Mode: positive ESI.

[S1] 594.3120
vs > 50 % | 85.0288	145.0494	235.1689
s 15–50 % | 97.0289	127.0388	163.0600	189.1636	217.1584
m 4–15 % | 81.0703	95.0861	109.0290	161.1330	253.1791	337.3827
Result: Likely formula C27H44O13 ([M+NH4]+, ion C27H48NO13+). Likely class: Prenol lipids. Elutes at 335 s.
Fragment ions: 253.1791 C15H25O3+ | 235.1689 C15H23O2+ | 217.1584 C15H21O+ | 189.1636 C14H21+ | 163.0600 C6H11O5+ | 161.1330 C12H17+ | 145.0494 C6H9O4+ | 127.0388 C6H7O3+ | 109.0290 C6H5O2+ | 97.0289 C5H5O2+ | 95.0861 C7H11+ | 85.0288 C4H5O2+ | 81.0703 C6H9+

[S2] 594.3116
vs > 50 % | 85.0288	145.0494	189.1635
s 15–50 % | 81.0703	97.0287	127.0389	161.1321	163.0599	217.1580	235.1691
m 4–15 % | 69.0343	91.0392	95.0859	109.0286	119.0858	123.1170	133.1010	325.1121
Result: Likely formula C27H44O13 ([M+NH4]+, ion C27H48NO13+). Elutes at 323 s.
Fragment ions: 325.1121 C12H21O10+ | 235.1691 C15H23O2+ | 217.1580 C15H21O+ | 189.1635 C14H21+ | 163.0599 C6H11O5+ | 161.1321 C12H17+ | 145.0494 C6H9O4+ | 133.1010 C10H13+ | 127.0389 C6H7O3+ | 123.1170 C9H15+ | 119.0858 C9H11+ | 109.0286 C6H5O2+ | 97.0287 C5H5O2+ | 95.0859 C7H11+ | 91.0392 C3H7O3+ | 85.0288 C4H5O2+ | 81.0703 C6H9+ | 69.0343 C4H5O+

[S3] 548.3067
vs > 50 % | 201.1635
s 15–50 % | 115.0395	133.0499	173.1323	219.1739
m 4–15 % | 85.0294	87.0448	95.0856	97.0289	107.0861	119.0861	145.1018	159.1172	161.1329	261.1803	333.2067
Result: Likely formula C26H42O11 ([M+NH4]+, ion C26H46NO11+). Likely class: Prenol lipids. Elutes at 325 s.
Fragment ions: 219.1739 C15H23O+ | 201.1635 C15H21+ | 173.1323 C13H17+ | 161.1329 C12H17+ | 159.1172 C12H15+ | 145.1018 C11H13+ | 133.0499 C5H9O4+ | 119.0861 C9H11+ | 115.0395 C5H7O3+ | 107.0861 C8H11+ | 97.0289 C5H5O2+ | 95.0856 C7H11+ | 87.0448 C4H7O2+ | 85.0294 C4H5O2+

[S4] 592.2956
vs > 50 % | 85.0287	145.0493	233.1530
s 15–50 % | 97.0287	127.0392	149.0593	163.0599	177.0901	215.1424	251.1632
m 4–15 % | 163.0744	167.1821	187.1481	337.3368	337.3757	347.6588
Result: Likely formula C27H42O13 ([M+NH4]+, ion C27H46NO13+). Elutes at 323 s.
Fragment ions: 251.1632 C15H23O3+ | 233.1530 C15H21O2+ | 215.1424 C15H19O+ | 187.1481 C14H19+ | 163.0599 C6H11O5+ | 149.0593 C9H9O2+ | 145.0493 C6H9O4+ | 127.0392 C6H7O3+ | 97.0287 C5H5O2+ | 85.0287 C4H5O2+

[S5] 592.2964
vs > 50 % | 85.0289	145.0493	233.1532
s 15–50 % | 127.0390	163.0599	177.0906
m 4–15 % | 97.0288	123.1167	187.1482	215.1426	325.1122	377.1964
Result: Likely formula C27H42O13 ([M+NH4]+, ion C27H46NO13+). Elutes at 315 s.
Fragment ions: 325.1122 C12H21O10+ | 233.1532 C15H21O2+ | 215.1426 C15H19O+ | 187.1482 C14H19+ | 177.0906 C11H13O2+ | 163.0599 C6H11O5+ | 145.0493 C6H9O4+ | 127.0390 C6H7O3+ | 123.1167 C9H15+ | 97.0288 C5H5O2+ | 85.0289 C4H5O2+

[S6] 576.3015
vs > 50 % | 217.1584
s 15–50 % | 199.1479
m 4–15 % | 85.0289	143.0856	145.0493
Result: Likely formula C27H42O12 ([M+NH4]+, ion C27H46NO12+). Elutes at 322 s.
Fragment ions: 217.1584 C15H21O+ | 199.1479 C15H19+ | 145.0493 C6H9O4+ | 143.0856 C11H11+ | 85.0289 C4H5O2+

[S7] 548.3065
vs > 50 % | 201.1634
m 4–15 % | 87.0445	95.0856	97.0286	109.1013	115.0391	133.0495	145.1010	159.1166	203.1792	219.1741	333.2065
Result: Likely formula C26H42O11 ([M+NH4]+, ion C26H46NO11+). Elutes at 320 s.
Fragment ions: 219.1741 C15H23O+ | 203.1792 C15H23+ | 201.1634 C15H21+ | 159.1166 C12H15+ | 145.1010 C11H13+ | 133.0495 C5H9O4+ | 115.0391 C5H7O3+ | 109.1013 C8H13+ | 97.0286 C5H5O2+ | 95.0856 C7H11+ | 87.0445 C4H7O2+

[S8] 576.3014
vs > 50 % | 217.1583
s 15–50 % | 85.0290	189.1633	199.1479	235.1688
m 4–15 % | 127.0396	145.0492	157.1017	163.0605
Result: Likely formula C27H42O12 ([M+NH4]+, ion C27H46NO12+). Elutes at 326 s.
Fragment ions: 235.1688 C15H23O2+ | 217.1583 C15H21O+ | 199.1479 C15H19+ | 189.1633 C14H21+ | 163.0605 C6H11O5+ | 157.1017 C12H13+ | 145.0492 C6H9O4+ | 127.0396 C6H7O3+ | 85.0290 C4H5O2+

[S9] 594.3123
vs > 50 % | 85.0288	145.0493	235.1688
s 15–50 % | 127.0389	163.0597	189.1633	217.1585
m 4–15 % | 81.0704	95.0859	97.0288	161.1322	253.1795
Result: Likely formula C27H44O13 ([M+NH4]+, ion C27H48NO13+). Elutes at 336 s.
Fragment ions: 253.1795 C15H25O3+ | 235.1688 C15H23O2+ | 217.1585 C15H21O+ | 189.1633 C14H21+ | 163.0597 C6H11O5+ | 161.1322 C12H17+ | 145.0493 C6H9O4+ | 127.0389 C6H7O3+ | 97.0288 C5H5O2+ | 95.0859 C7H11+ | 85.0288 C4H5O2+ | 81.0704 C6H9+

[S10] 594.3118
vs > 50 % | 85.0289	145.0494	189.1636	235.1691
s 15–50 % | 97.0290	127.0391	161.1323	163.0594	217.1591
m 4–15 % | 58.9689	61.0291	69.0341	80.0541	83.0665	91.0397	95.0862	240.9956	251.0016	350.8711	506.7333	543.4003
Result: Likely formula C27H44O13 ([M+NH4]+, ion C27H48NO13+). Elutes at 314 s.
Fragment ions: 235.1691 C15H23O2+ | 217.1591 C15H21O+ | 189.1636 C14H21+ | 163.0594 C6H11O5+ | 161.1323 C12H17+ | 145.0494 C6H9O4+ | 127.0391 C6H7O3+ | 97.0290 C5H5O2+ | 95.0862 C7H11+ | 91.0397 C3H7O3+ | 85.0289 C4H5O2+ | 69.0341 C4H5O+ | 61.0291 C2H5O2+

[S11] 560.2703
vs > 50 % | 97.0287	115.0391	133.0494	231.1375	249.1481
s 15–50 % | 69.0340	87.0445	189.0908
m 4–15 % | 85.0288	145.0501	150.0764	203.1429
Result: Likely formula C26H38O12 ([M+NH4]+, ion C26H42NO12+). Elutes at 315 s.
Fragment ions: 249.1481 C15H21O3+ | 231.1375 C15H19O2+ | 203.1429 C14H19O+ | 189.0908 C12H13O2+ | 150.0764 C5H12NO4+ | 145.0501 C6H9O4+ | 133.0494 C5H9O4+ | 115.0391 C5H7O3+ | 97.0287 C5H5O2+ | 87.0445 C4H7O2+ | 85.0288 C4H5O2+ | 69.0340 C4H5O+

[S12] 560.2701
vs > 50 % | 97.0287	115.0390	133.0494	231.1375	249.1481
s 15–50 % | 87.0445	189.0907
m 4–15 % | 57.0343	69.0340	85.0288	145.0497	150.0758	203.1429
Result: Likely formula C26H38O12 ([M+NH4]+, ion C26H42NO12+). Elutes at 314 s.
Fragment ions: 249.1481 C15H21O3+ | 231.1375 C15H19O2+ | 203.1429 C14H19O+ | 189.0907 C12H13O2+ | 150.0758 C5H12NO4+ | 145.0497 C6H9O4+ | 133.0494 C5H9O4+ | 115.0390 C5H7O3+ | 97.0287 C5H5O2+ | 87.0445 C4H7O2+ | 85.0288 C4H5O2+ | 69.0340 C4H5O+ | 57.0343 C3H5O+

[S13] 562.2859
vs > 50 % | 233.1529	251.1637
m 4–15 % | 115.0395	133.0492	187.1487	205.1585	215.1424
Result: Likely formula C26H40O12 ([M+NH4]+, ion C26H44NO12+). Elutes at 323 s.
Fragment ions: 251.1637 C15H23O3+ | 233.1529 C15H21O2+ | 215.1424 C15H19O+ | 205.1585 C14H21O+ | 187.1487 C14H19+ | 133.0492 C5H9O4+ | 115.0395 C5H7O3+

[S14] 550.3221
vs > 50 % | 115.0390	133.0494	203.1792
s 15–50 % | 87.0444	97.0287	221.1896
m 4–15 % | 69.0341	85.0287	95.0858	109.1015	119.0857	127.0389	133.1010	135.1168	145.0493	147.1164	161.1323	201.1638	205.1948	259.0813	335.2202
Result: Likely formula C26H44O11 ([M+NH4]+, ion C26H48NO11+). Elutes at 316 s.
Fragment ions: 259.0813 C11H15O7+ | 221.1896 C15H25O+ | 205.1948 C15H25+ | 203.1792 C15H23+ | 201.1638 C15H21+ | 161.1323 C12H17+ | 147.1164 C11H15+ | 145.0493 C6H9O4+ | 135.1168 C10H15+ | 133.1010 C10H13+ | 133.0494 C5H9O4+ | 127.0389 C6H7O3+ | 119.0857 C9H11+ | 115.0390 C5H7O3+ | 109.1015 C8H13+ | 97.0287 C5H5O2+ | 95.0858 C7H11+ | 87.0444 C4H7O2+ | 85.0287 C4H5O2+ | 69.0341 C4H5O+

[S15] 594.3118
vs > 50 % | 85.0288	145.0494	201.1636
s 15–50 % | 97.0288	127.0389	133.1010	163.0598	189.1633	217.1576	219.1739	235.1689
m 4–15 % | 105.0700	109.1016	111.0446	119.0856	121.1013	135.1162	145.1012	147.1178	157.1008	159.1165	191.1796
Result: Likely formula C27H44O13 ([M+NH4]+, ion C27H48NO13+). Elutes at 324 s.
Fragment ions: 235.1689 C15H23O2+ | 219.1739 C15H23O+ | 201.1636 C15H21+ | 191.1796 C14H23+ | 189.1633 C14H21+ | 163.0598 C6H11O5+ | 159.1165 C12H15+ | 157.1008 C12H13+ | 147.1178 C11H15+ | 145.1012 C11H13+ | 145.0494 C6H9O4+ | 135.1162 C10H15+ | 133.1010 C10H13+ | 127.0389 C6H7O3+ | 121.1013 C9H13+ | 119.0856 C9H11+ | 111.0446 C6H7O2+ | 109.1016 C8H13+ | 105.0700 C8H9+ | 97.0288 C5H5O2+ | 85.0288 C4H5O2+

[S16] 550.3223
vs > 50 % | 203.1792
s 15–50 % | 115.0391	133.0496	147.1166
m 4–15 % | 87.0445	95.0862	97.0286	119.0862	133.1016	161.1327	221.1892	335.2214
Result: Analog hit: a known compound | CC(O)C=CC1C(C)CC(OC2OC(COC3OCC(O)(CO)C3O)C(O)C(O)C2O)CC1(C)C | [M+NH4]+ | delta +26.0157 | +C2H2. (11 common, 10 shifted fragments) That gives C26H44O11 ([M+NH4]+). Most simply C2H2 more (two carbons and a double bond), position undetermined. The link is tentative. Elutes at 314 s.
Fragment ions: 221.1892 C15H25O+ | 203.1792 C15H23+ | 161.1327 C12H17+ | 147.1166 C11H15+ | 133.1016 C10H13+ | 133.0496 C5H9O4+ | 119.0862 C9H11+ | 115.0391 C5H7O3+ | 97.0286 C5H5O2+ | 95.0862 C7H11+ | 87.0445 C4H7O2+

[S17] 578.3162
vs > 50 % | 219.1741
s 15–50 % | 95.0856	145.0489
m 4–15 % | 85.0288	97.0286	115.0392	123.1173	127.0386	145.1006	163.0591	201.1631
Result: Likely formula C27H44O12 ([M+NH4]+, ion C27H48NO12+). Elutes at 333 s.
Fragment ions: 219.1741 C15H23O+ | 201.1631 C15H21+ | 145.1006 C11H13+ | 145.0489 C6H9O4+ | 127.0386 C6H7O3+ | 123.1173 C9H15+ | 115.0392 C5H7O3+ | 97.0286 C5H5O2+ | 95.0856 C7H11+ | 85.0288 C4H5O2+

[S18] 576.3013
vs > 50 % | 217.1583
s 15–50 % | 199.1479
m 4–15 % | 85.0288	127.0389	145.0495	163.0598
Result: Likely formula C27H42O12 ([M+NH4]+, ion C27H46NO12+). Elutes at 321 s.
Fragment ions: 217.1583 C15H21O+ | 199.1479 C15H19+ | 163.0598 C6H11O5+ | 145.0495 C6H9O4+ | 127.0389 C6H7O3+ | 85.0288 C4H5O2+

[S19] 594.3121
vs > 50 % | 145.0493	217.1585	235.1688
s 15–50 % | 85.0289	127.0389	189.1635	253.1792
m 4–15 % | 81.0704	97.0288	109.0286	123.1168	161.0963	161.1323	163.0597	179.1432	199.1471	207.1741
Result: Likely formula C27H44O13 ([M+NH4]+, ion C27H48NO13+). Likely class: Prenol lipids. Elutes at 312 s.
Fragment ions: 253.1792 C15H25O3+ | 235.1688 C15H23O2+ | 217.1585 C15H21O+ | 207.1741 C14H23O+ | 189.1635 C14H21+ | 179.1432 C12H19O+ | 163.0597 C6H11O5+ | 161.1323 C12H17+ | 161.0963 C11H13O+ | 145.0493 C6H9O4+ | 127.0389 C6H7O3+ | 123.1168 C9H15+ | 109.0286 C6H5O2+ | 97.0288 C5H5O2+ | 85.0289 C4H5O2+ | 81.0704 C6H9+

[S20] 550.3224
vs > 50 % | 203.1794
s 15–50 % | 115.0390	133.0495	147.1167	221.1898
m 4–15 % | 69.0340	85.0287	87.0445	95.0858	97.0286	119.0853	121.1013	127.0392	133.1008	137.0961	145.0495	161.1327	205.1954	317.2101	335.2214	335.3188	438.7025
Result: Likely formula C26H44O11 ([M+NH4]+, ion C26H48NO11+). Likely class: Prenol lipids. Elutes at 315 s.
Fragment ions: 221.1898 C15H25O+ | 205.1954 C15H25+ | 203.1794 C15H23+ | 161.1327 C12H17+ | 147.1167 C11H15+ | 145.0495 C6H9O4+ | 137.0961 C9H13O+ | 133.1008 C10H13+ | 133.0495 C5H9O4+ | 127.0392 C6H7O3+ | 121.1013 C9H13+ | 119.0853 C9H11+ | 115.0390 C5H7O3+ | 97.0286 C5H5O2+ | 95.0858 C7H11+ | 87.0445 C4H7O2+ | 85.0287 C4H5O2+ | 69.0340 C4H5O+

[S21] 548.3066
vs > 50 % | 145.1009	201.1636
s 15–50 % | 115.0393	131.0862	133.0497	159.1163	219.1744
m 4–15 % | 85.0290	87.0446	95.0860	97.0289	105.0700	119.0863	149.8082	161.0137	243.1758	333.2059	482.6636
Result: Likely formula C26H42O11 ([M+NH4]+, ion C26H46NO11+). Elutes at 313 s.
Fragment ions: 243.1758 C17H23O+ | 219.1744 C15H23O+ | 201.1636 C15H21+ | 159.1163 C12H15+ | 145.1009 C11H13+ | 133.0497 C5H9O4+ | 131.0862 C10H11+ | 119.0863 C9H11+ | 115.0393 C5H7O3+ | 105.0700 C8H9+ | 97.0289 C5H5O2+ | 95.0860 C7H11+ | 87.0446 C4H7O2+ | 85.0290 C4H5O2+

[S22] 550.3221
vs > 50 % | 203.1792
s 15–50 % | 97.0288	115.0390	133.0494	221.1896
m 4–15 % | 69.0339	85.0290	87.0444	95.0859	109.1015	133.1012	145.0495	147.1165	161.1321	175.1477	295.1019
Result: Likely formula C26H44O11 ([M+NH4]+, ion C26H48NO11+). Elutes at 317 s.
Fragment ions: 295.1019 C11H19O9+ | 221.1896 C15H25O+ | 203.1792 C15H23+ | 175.1477 C13H19+ | 161.1321 C12H17+ | 147.1165 C11H15+ | 145.0495 C6H9O4+ | 133.1012 C10H13+ | 133.0494 C5H9O4+ | 115.0390 C5H7O3+ | 109.1015 C8H13+ | 97.0288 C5H5O2+ | 95.0859 C7H11+ | 87.0444 C4H7O2+ | 85.0290 C4H5O2+ | 69.0339 C4H5O+

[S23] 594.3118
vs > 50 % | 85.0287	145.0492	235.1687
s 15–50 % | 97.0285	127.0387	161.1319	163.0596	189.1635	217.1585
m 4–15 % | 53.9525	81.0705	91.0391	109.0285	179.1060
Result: Likely formula C27H44O13 ([M+NH4]+, ion C27H48NO13+). Elutes at 332 s.
Fragment ions: 235.1687 C15H23O2+ | 217.1585 C15H21O+ | 189.1635 C14H21+ | 179.1060 C11H15O2+ | 163.0596 C6H11O5+ | 161.1319 C12H17+ | 145.0492 C6H9O4+ | 127.0387 C6H7O3+ | 109.0285 C6H5O2+ | 97.0285 C5H5O2+ | 91.0391 C3H7O3+ | 85.0287 C4H5O2+ | 81.0705 C6H9+

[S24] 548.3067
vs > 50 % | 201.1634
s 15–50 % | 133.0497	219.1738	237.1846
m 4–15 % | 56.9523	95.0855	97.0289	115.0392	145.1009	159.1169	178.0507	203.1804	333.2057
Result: Likely formula C26H42O11 ([M+NH4]+, ion C26H46NO11+). Likely class: Prenol lipids. Elutes at 321 s.
Fragment ions: 237.1846 C15H25O2+ | 219.1738 C15H23O+ | 203.1804 C15H23+ | 201.1634 C15H21+ | 178.0507 C9H8NO3+ | 159.1169 C12H15+ | 145.1009 C11H13+ | 133.0497 C5H9O4+ | 115.0392 C5H7O3+ | 97.0289 C5H5O2+ | 95.0855 C7H11+

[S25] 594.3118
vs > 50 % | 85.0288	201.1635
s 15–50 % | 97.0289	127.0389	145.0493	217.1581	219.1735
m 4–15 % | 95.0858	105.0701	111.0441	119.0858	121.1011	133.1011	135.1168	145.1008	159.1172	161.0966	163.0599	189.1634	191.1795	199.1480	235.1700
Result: Likely formula C27H44O13 ([M+NH4]+, ion C27H48NO13+). Elutes at 325 s.
Fragment ions: 235.1700 C15H23O2+ | 219.1735 C15H23O+ | 217.1581 C15H21O+ | 201.1635 C15H21+ | 199.1480 C15H19+ | 191.1795 C14H23+ | 189.1634 C14H21+ | 163.0599 C6H11O5+ | 161.0966 C11H13O+ | 159.1172 C12H15+ | 145.1008 C11H13+ | 145.0493 C6H9O4+ | 135.1168 C10H15+ | 133.1011 C10H13+ | 127.0389 C6H7O3+ | 121.1011 C9H13+ | 119.0858 C9H11+ | 111.0441 C6H7O2+ | 105.0701 C8H9+ | 97.0289 C5H5O2+ | 95.0858 C7H11+ | 85.0288 C4H5O2+

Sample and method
Organism or sample type: Medinilla magnifica
Mass spectrometer: Orbitrap Fusion
Study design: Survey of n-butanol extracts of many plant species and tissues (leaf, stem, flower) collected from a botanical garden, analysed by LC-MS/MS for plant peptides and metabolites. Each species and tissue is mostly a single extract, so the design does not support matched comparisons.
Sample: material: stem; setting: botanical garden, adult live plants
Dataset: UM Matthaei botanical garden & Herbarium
Keywords: Plant peptides
Accession: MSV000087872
